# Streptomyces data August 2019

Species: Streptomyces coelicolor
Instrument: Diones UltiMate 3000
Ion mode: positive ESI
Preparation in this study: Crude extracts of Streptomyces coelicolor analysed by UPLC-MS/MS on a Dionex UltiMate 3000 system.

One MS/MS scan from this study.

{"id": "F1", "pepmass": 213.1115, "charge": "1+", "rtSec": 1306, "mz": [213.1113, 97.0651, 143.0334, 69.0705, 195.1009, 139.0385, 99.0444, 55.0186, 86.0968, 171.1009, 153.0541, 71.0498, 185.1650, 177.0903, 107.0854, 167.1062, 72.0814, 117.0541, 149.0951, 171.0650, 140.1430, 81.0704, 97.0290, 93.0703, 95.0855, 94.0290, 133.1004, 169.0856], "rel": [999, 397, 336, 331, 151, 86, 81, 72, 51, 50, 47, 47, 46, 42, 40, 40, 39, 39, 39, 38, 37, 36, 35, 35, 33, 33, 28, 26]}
The ion is best explained as C11H17O4+.
Fragment ions: 55.0186: C3H3O+ | 69.0705: C5H9+ | 71.0498: C4H7O+ | 81.0704: C6H9+ | 93.0703: C7H9+ | 95.0855: C7H11+ | 97.0290: C5H5O2+ | 97.0651: C6H9O+ | 99.0444: C5H7O2+ | 107.0854: C8H11+ | 117.0541: C5H9O3+ (loss of C6H8O) | 133.1004: C10H13+ (loss of CH4O4) | 139.0385: C7H7O3+ (loss of C4H10O) | 143.0334: C6H7O4+ (loss of C5H10) | 149.0951: C10H13O+ (loss of CH2O2 + H2O) | 153.0541: C8H9O3+ (loss of C3H8O) | 167.1062: C10H15O2+ (loss of CH2O2) | 169.0856: C9H13O3+ (loss of C2H4O) | 171.0650: C8H11O4+ (loss of C3H6) | 171.1009: C9H15O3+ (loss of C2H2O) | 177.0903: C11H13O2+ (loss of 2 H2O) | 195.1009: C11H15O3+ (loss of H2O) | 213.1113: precursor
